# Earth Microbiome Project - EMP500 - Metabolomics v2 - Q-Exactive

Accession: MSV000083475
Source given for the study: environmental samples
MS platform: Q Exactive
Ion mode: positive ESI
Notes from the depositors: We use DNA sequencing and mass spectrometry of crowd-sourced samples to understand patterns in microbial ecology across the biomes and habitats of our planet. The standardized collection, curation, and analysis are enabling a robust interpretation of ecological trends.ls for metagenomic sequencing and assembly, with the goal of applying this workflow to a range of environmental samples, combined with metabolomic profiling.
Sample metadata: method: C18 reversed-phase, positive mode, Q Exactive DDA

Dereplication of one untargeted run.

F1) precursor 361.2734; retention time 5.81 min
major: m/z 125.0959, 107.0855 [C8H11+], 149.1324 [C11H17+], 95.0855 [C7H11+], 121.1010 [C9H13+], 69.0701 [C5H9+], 109.1011 [C8H13+], 81.0700 [C6H9+], 93.0699 [C7H9+], 189.1272 [C13H17O+], 69.0337 [C4H5O+], 85.0649 [C5H9O+], 147.1168 [C11H15+], 133.1008 [C10H13+], 109.0647 [C7H9O+], 123.0803 [C8H11O+], 119.0854 [C9H11+], 135.1165 [C10H15+]
Assignment: Composition C23H37O3+; not identified further. (p = 0.99)

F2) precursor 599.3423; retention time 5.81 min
major: m/z 125.0960, 97.1011 [C7H13+], 189.1118 [C9H17O4+], 139.1115 [C9H15O+], 227.1275 [C12H19O4+], 203.1274 [C10H19O4+], 121.1010 [C9H13+], 411.2376 [C22H35O7+], 107.0854 [C8H11+], 55.0547 [C4H7+], 153.0908 [C9H13O2+], 83.0855 [C6H11+], 81.0700 [C6H9+], 93.0699 [C7H9+], 67.0545 [C5H7+], 171.1014 [C9H15O3+], 241.1431 [C13H21O4+], 69.0702 [C5H9+]
Assignment: Tentative composition C31H51O11+. (p = 0.61)

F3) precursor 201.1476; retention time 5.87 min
minor: m/z 67.0545 [C5H7+], 159.1167, 103.0753 [C5H11O2+ (C6H10O lost)], 145.1013, 131.0854, 55.0546, 81.0698
major: m/z 57.0703 [C4H9+], 201.1483 [C11H21O3+ precursor], 127.1116 [C8H15O+ (C3H6O2 lost)], 57.0339 [C3H5O+], 109.1011 [C8H13+ (C3H8O3 lost)], 89.0596, 145.1221 [C8H17O2+ (C3H4O lost)]
Assignment: Composition C11H21O3+; not identified further. (p = 1.00)

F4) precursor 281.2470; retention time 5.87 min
major: m/z 81.0700 [C6H9+], 95.0854 [C7H11+], 69.0701 [C5H9+], 83.0856 [C6H11+], 57.0703 [C4H9+], 97.1011 [C7H13+], 109.1011 [C8H13+], 71.0858 [C5H11+], 67.0545 [C5H7+], 55.0547 [C4H7+], 133.1010 [C10H13+], 107.0854 [C8H11+], 121.1010 [C9H13+], 147.1167 [C11H15+], 93.0699 [C7H9+], 119.0854 [C9H11+], 123.1167 [C9H15+], 245.2260 [C18H29+ (2 H2O lost)]
Assignment: Composition C18H33O2+; not identified further. (p = 1.00)

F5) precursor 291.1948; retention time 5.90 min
major: m/z 291.1945 [C18H27O3+ precursor], 81.0700 [C6H9+], 273.1845 [C18H25O2+ (H2O lost)], 95.0855 [C7H11+], 93.0699 [C7H9+], 71.0857 [C5H11+], 151.1116 [C10H15O+], 107.0855 [C8H11+], 109.1010 [C8H13+], 119.0854 [C9H11+], 193.1219 [C12H17O2+ (C6H10O lost)], 163.1115 [C11H15O+], 99.0803 [C6H11O+], 121.1011 [C9H13+], 149.0960 [C10H13O+], 147.1168 [C11H15+], 107.0490 [C7H7O+], 123.0802 [C8H11O+]
Assignment: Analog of FA 18:4; mass difference +13.9793, +O -H2. That gives C18H26O3 ([M+H]+). Most simply CH2 oxidized to a carbonyl, position undetermined. The scaffold is a hypothesis.

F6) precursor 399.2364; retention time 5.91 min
minor: m/z 119.0855 [C9H11+], 93.0698 [C7H9+], 155.1066 [C9H15O2+], 111.0804 [C7H11O+], 171.1018 [C9H15O3+]
major: m/z 109.1011 [C8H13+], 125.0960, 97.1011 [C7H13+], 67.0545 [C5H7+], 189.1119 [C9H17O4+], 399.2412 [C21H35O7+ precursor], 83.0856 [C6H11+], 107.0854 [C8H11+], 173.1171 [C9H17O3+], 227.1274 [C12H19O4+], 81.0700 [C6H9+], 55.0547 [C4H7+], 95.0854 [C7H11+]
Assignment: Composition C21H35O7+; not identified further. Possibly formed in the source. (p = 0.94)

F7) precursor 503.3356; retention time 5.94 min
major: m/z 503.3336 [C30H47O6+ precursor], 107.0854 [C8H11+], 95.0852 [C7H11+], 135.0801 [C9H11O+], 109.1009 [C8H13+], 93.0699 [C7H9+], 125.0963, 121.1010 [C9H13+], 163.1115 [C11H15O+], 145.1009 [C11H13+], 119.0856 [C9H11+], 149.0958 [C10H13O+], 109.0647 [C7H9O+], 147.1169 [C11H15+], 127.1116 [C8H15O+], 155.1061 [C9H15O2+], 133.1011 [C10H13+], 105.0700 [C8H9+]
Assignment: Composition C30H47O6+; not identified further. (p = 0.99)

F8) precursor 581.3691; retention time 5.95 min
major: m/z 125.0960, 97.1011 [C7H13+], 227.1276 [C12H19O4+], 189.1119 [C9H17O4+], 81.0700 [C6H9+], 67.0545 [C5H7+], 107.0854 [C8H11+], 55.0547 [C4H7+], 79.0543 [C6H7+], 83.0856 [C6H11+], 93.0698 [C7H9+], 439.2692 [C24H39O7+], 369.2276 [C20H33O6+], 149.1324 [C11H17+], 393.2192, 109.1013 [C8H13+], 153.0909 [C9H13O2+], 409.2196
Assignment: Composition C32H53O9+; not identified further. (p = 0.99)

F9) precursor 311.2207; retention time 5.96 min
major: m/z 279.1952 [C17H27O3+ (CH4O lost)], 311.2195 [C18H31O4+ precursor], 293.2105 [C18H29O3+ (H2O lost)], 95.0855 [C7H11+], 99.0803 [C6H11O+], 81.0700 [C6H9+], 109.1010 [C8H13+], 125.0958, 107.0854 [C8H11+], 71.0858 [C5H11+], 121.1011 [C9H13+], 93.0698 [C7H9+], 151.1115 [C10H15O+], 69.0701 [C5H9+], 67.0545 [C5H7+], 83.0855 [C6H11+], 293.2470, 133.1010 [C10H13+]
Assignment: Level 4: C18H31O4+.

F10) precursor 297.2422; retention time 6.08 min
major: m/z 81.0699 [C6H9+], 95.0854 [C7H11+], 121.1010 [C9H13+], 71.0857 [C5H11+], 279.2315 [C18H31O2+ (H2O lost)], 67.0545 [C5H7+], 93.0698 [C7H9+], 57.0703 [C4H9+], 83.0855 [C6H11+], 69.0701 [C5H9+], 107.0853 [C8H11+], 109.1010 [C8H13+], 135.1165 [C10H15+], 261.2208 [C18H29O+ (2 H2O lost)], 55.0546 [C4H7+], 149.1325 [C11H17+], 99.0803 [C6H11O+], 141.1271 [C9H17O+]
Assignment: Composition C18H33O3+; not identified further. (p = 1.00)

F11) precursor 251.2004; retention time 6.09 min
major: m/z 95.0854 [C7H11+], 81.0699 [C6H9+], 251.2004 [C16H27O2+ precursor], 67.0545 [C5H7+], 109.1011 [C8H13+], 93.0698 [C7H9+], 121.1010 [C9H13+], 135.1165 [C10H15+], 141.0908 [C8H13O2+], 107.0855 [C8H11+], 123.1167 [C9H15+], 133.1009 [C10H13+], 85.0648 [C5H9O+], 71.0857 [C5H11+], 97.0647 [C6H9O+], 99.0803 [C6H11O+], 57.0703 [C4H9+], 147.1168 [C11H15+]
Assignment: Composition C16H27O2+; not identified further. (p = 1.00)

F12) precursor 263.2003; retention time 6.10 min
major: m/z 263.2003 [C17H27O2+ precursor], 95.0854 [C7H11+], 109.1011 [C8H13+], 107.0854 [C8H11+], 135.1165 [C10H15+], 81.0699 [C6H9+], 121.1010 [C9H13+], 93.0698 [C7H9+], 147.1165 [C11H15+], 133.1009 [C10H13+], 149.1322 [C11H17+], 119.0854 [C9H11+], 69.0701 [C5H9+], 67.0545 [C5H7+], 161.1322 [C12H17+], 123.1166 [C9H15+], 105.0696 [C8H9+], 245.1898 [C17H25O+ (H2O lost)]
Assignment: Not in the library, but it fragments like b-Caryophyllene oxide (C=C1CCC2OC2(C)CCC2C1CC2(C)C) offset by +42.0106 = +C2H2O. So [M+H]+ of C17H26O2. Most simply an acetyl group added, position undetermined. The link is tentative.

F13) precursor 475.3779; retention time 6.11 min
major: m/z 127.1117 [C8H15O+], 107.0854 [C8H11+], 109.1010 [C8H13+], 125.0959, 165.1273 [C11H17O+], 147.1166 [C11H15+], 81.0699 [C6H9+], 135.1167 [C10H15+], 149.1323 [C11H17+], 95.0855 [C7H11+], 93.0698 [C7H9+], 121.1012 [C9H13+], 71.0494 [C4H7O+], 133.1011 [C10H13+], 163.1116 [C11H15O+], 119.0855 [C9H11+], 145.1010 [C11H13+], 159.1167 [C12H15+]
Assignment: Composition C30H51O4+; not identified further. Class: Prenol lipids. (p = 1.00)

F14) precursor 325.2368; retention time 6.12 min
major: m/z 293.2108, 95.0855 [C7H11+], 99.0804 [C6H11O+], 109.1011 [C8H13+], 163.1115 [C11H15O+], 71.0858 [C5H11+], 67.0545 [C5H7+], 325.2368 [C19H33O4+ precursor], 81.0700 [C6H9+], 275.2001, 83.0856 [C6H11+], 107.0854 [C8H11+], 97.1011 [C7H13+], 125.0961, 93.0699 [C7H9+], 151.1119 [C10H15O+], 139.1117 [C9H15O+], 55.0547 [C4H7+]
Assignment: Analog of FA 18:3;O; mass difference +30.0106, +CH2O. Likely C19H32O4, observed as [M+H]+. The formula is firmer than the structure.

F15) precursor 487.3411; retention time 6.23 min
major: m/z 487.3398 [C30H47O5+ precursor], 93.0698 [C7H9+], 107.0855 [C8H11+], 125.0960, 429.2975, 163.1112 [C11H15O+], 149.0959 [C10H13O+], 95.0851 [C7H11+], 81.0699 [C6H9+], 127.1116 [C8H15O+], 111.0802 [C7H11O+], 133.1012 [C10H13+], 109.1010 [C8H13+], 59.0496 [C3H7O+], 119.0854 [C9H11+], 121.1010 [C9H13+], 469.3314 [C30H45O4+ (H2O lost)], 109.0647 [C7H9O+]
Assignment: Composition C30H47O5+; not identified further. (p = 0.96)

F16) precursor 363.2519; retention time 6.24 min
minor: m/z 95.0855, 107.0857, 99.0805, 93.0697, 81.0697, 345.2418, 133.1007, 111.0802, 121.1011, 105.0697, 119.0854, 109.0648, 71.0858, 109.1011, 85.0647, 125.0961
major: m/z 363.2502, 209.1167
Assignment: Unassigned.

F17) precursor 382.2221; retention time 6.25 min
minor: m/z 109.1010 [C8H13+], 137.0959 [C9H13O+], 105.0335 [C7H5O+], 119.0852 [C9H11+], 67.0545 [C5H7+], 93.0699 [C7H9+], 55.0547, 85.0284, 99.0804, 125.0959, 97.1012, 71.0858
major: m/z 149.0596 [C9H9O2+], 155.1065 [C9H15O2+], 199.1326 [C11H19O3+], 95.0854 [C7H11+]
Assignment: Likely formula C20H28O6 ([M+NH4]+, ion C20H32NO6+). Class: Benzene and substituted derivatives. (p = 0.99)

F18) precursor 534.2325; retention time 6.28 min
minor: m/z 113.0597 [C6H9O2+], 351.1429, 227.1275
major: m/z 149.0596 [C9H9O2+], 193.0856 [C11H13O3+], 105.0333 [C7H5O+]
Assignment: Likely formula C27H32O10 ([M+NH4]+, ion C27H36NO10+). (p = 0.94).
Chance of each structure for C27H32O10 [M+NH4]+: O=C(CCCC(=O)OCCOCCOC(=O)c1ccccc1)OCCOCCOC(=O)c1ccccc1 (in silico): 0.17; CC(CC(=O)OCCOCCOC(=O)c1ccccc1)C(=O)OCCOCCOC(=O)c1ccccc1 (in silico): 0.03; none of these: 0.80

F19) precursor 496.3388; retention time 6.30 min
minor: m/z 124.9993 [C2H6O4P+], 60.0812 [C3H10N+], 478.3269, 95.0854, 93.0698, 313.2729, 81.0699, 125.0961
major: m/z 184.0731 [C5H15NO4P+], 104.1068 [C5H14NO+], 86.0964 [C5H12N+], 496.3402 [C24H51NO7P+ precursor]
Assignment: Fragments are those of a lysophosphatidylcholine. Mass fits LPC 16:0, C24H50NO7P, as [M+H]+. Branching and the place of the chain on the backbone are not determined.

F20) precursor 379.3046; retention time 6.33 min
minor: m/z 177.1120 [C8H17O4+], 239.1486 [C10H23O6+], 73.0651 [C4H9O+], 83.0855 [C6H11+], 107.0704, 97.0646, 151.0962, 81.0701, 125.0964, 107.0855, 141.1632, 69.0701, 109.1012
major: m/z 89.0597 [C4H9O2+], 133.0858 [C6H13O3+], 71.0858 [C5H11+], 85.1012 [C6H13+], 57.0703 [C4H9+]
Assignment: Composition C20H43O6+; not identified further. Class: Organooxygen compounds. (p = 1.00)

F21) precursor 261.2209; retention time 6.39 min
major: m/z 261.2211 [C18H29O+ precursor], 243.2103 [C18H27+ (H2O lost)], 93.0698 [C7H9+], 107.0855 [C8H11+], 95.0853 [C7H11+], 81.0699 [C6H9+], 121.1012 [C9H13+], 145.1011 [C11H13+], 159.1167 [C12H15+], 133.1010 [C10H13+], 131.0855 [C10H11+], 119.0855 [C9H11+], 173.1324 [C13H17+ (C5H12O lost)], 147.1166 [C11H15+], 79.0543 [C6H7+], 135.1166 [C10H15+], 67.0544 [C5H7+], 161.1325 [C12H17+]
Assignment: Composition C18H29O+; not identified further. (p = 1.00)

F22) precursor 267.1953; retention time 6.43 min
minor: m/z 209.1168 [C12H17O3+ (C4H10 lost)], 249.1852 [C16H25O2+ (H2O lost)], 149.0960 [C10H13O+], 93.0700 [C7H9+], 81.0699 [C6H9+], 95.0855 [C7H11+], 107.0854 [C8H11+], 139.1115 [C9H15O+], 79.0545 [C6H7+]
major: m/z 167.1065 [C10H15O2+], 267.1953 [C16H27O3+ precursor], 55.0547 [C4H7+], 71.0858 [C5H11+], 83.0856 [C6H11+], 111.0440 [C6H7O2+], 95.0492 [C6H7O+], 99.0803 [C6H11O+], 83.0492 [C5H7O+]
Assignment: Composition C16H27O3+; not identified further. (p = 1.00)

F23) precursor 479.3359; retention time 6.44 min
major: m/z 125.0960, 97.1012 [C7H13+], 95.0855 [C7H11+], 81.0700 [C6H9+], 67.0545 [C5H7+], 189.1119 [C9H17O4+], 107.0855 [C8H11+], 109.1013 [C8H13+], 83.0856 [C6H11+], 93.0699 [C7H9+], 479.3374 [C28H47O6+ precursor], 149.0596 [C9H9O2+], 79.0544 [C6H7+], 55.0547 [C4H7+], 69.0702 [C5H9+], 121.1009 [C9H13+], 227.1272 [C12H19O4+], 133.1006 [C10H13+]
Assignment: Composition C28H47O6+; not identified further. (p = 0.96)

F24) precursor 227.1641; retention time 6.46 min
minor: m/z 123.0802 [C8H11O+], 127.1117 [C8H15O+], 209.1534 [C13H21O2+ (H2O lost)], 71.0494 [C4H7O+]
major: m/z 125.0960, 97.1011 [C7H13+], 189.1118, 109.1011 [C8H13+], 67.0545 [C5H7+], 107.0854 [C8H11+], 55.0547 [C4H7+], 83.0856 [C6H11+], 151.1116 [C10H15O+ (C3H8O2 lost)], 79.0543 [C6H7+], 81.0700 [C6H9+], 93.0698 [C7H9+], 135.0804, 171.1013 [C9H15O3+ (C4H8 lost)]
Assignment: Composition C13H23O3+; not identified further. (p = 1.00)

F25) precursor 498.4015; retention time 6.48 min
minor: m/z 481.3746, 83.0856 [C6H11+], 97.1011 [C7H13+], 327.2025, 125.0958, 99.1167 [C7H15+], 87.0441 [C4H7O2+], 73.0651 [C4H9O+], 117.0910 [C6H13O2+], 95.0854 [C7H11+], 236.1493, 107.0855
major: m/z 89.0597 [C4H9O2+], 133.0858 [C6H13O3+], 85.1013 [C6H13+], 57.0704 [C4H9+], 71.0858 [C5H11+], 177.1122 [C8H17O4+]
Assignment: Likely formula C25H52O8 ([M+NH4]+, ion C25H56NO8+). Class: Organooxygen compounds. (p = 0.99).
Chance of each structure for C25H52O8 [M+NH4]+: CCCCCCCCCCCOCCOCCOCCOCCOCCOCCOCCO: 0.47; none of these: 0.53

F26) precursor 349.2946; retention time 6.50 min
minor: m/z 83.0856 [C6H11+], 95.0854 [C7H11+], 81.0701 [C6H9+], 107.0702 [C4H11O3+], 99.1168 [C7H15+], 99.0804 [C6H11O+], 97.1011 [C7H13+], 95.0490 [C6H7O+], 151.0963 [C6H15O4+], 177.1121, 69.0702 [C5H9+], 93.0702 [C7H9+]
major: m/z 89.0597, 57.0704 [C4H9+], 71.0858 [C5H11+], 85.1012 [C6H13+], 133.0858, 195.1226 [C8H19O5+]
Assignment: Likely formula C19H40O5 ([M+H]+, ion C19H41O5+). (p = 0.98).
Chance of each structure for C19H40O5 [M+H]+: 2-[2-[2-(2-undecoxyethoxy)ethoxy]ethoxy]ethanol, CCCCCCCCCCCOCCOCCOCCOCCO: 0.43; none of these: 0.57

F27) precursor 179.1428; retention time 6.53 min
major: m/z 179.1429 [C12H19O+ precursor], 81.0700 [C6H9+ (C6H10O lost)], 95.0855 [C7H11+ (C5H8O lost)], 67.0546 [C5H7+], 79.0544 [C6H7+], 93.0699 [C7H9+ (C5H10O lost)], 91.0542 [C7H7+ (C5H12O lost)], 119.0854 [C9H11+ (C3H8O lost)], 97.0648 [C6H9O+ (C6H10 lost)], 133.1010 [C10H13+ (C2H6O lost)], 161.1324 [C12H17+ (H2O lost)], 83.0492 [C5H7O+ (C7H12 lost)], 105.0698 [C8H9+ (C4H10O lost)], 55.0547 [C4H7+], 83.0856 [C6H11+ (C6H8O lost)], 81.0336 [C5H5O+ (C7H14 lost)], 69.0702 [C5H9+], 109.1011 [C8H13+ (C4H6O lost)]
Assignment: Composition C12H19O+; not identified further. (p = 1.00)

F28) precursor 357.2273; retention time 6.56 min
major: m/z 125.0961, 97.1012 [C7H13+], 83.0856 [C6H11+], 85.1013 [C6H13+], 57.0703 [C4H9+], 113.0961 [C7H13O+], 189.1119 [C9H17O4+], 357.2287 [C19H33O6+ precursor], 55.0547 [C4H7+], 107.0855 [C8H11+], 175.0968 [C8H15O4+], 227.1275 [C12H19O4+], 111.0804 [C7H11O+], 67.0546 [C5H7+], 95.0855 [C7H11+], 109.1012 [C8H13+], 127.1115 [C8H15O+], 69.0702 [C5H9+]
Assignment: Composition C19H33O6+; not identified further. Another ion of the same compound would help confirm this. (p = 0.90)

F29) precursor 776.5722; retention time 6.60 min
minor: m/z 73.0651 [C4H9O+], 97.1012 [C7H13+], 99.1168 [C7H15+], 69.0702 [C5H9+], 131.0701, 111.1168, 83.0857, 175.0966, 161.1167, 113.1324
major: m/z 89.0598 [C4H9O2+], 133.0859 [C6H13O3+], 57.0704 [C4H9+], 71.0858 [C5H11+], 85.1013 [C6H13+], 177.1121 [C8H17O4+], 87.0441 [C4H7O2+], 117.0909 [C6H13O2+]
Assignment: Likely formula C38H78O14 ([M+NH4]+, ion C38H82NO14+). Class: Organooxygen compounds. (p = 0.93).
Chance of each structure for C38H78O14 [M+NH4]+: CCCCCCCCCCCCOCCOCCOCCOCCOCCOCCOCCOCCOCCOCCOCCOCCOCCO: 0.47; none of these: 0.53
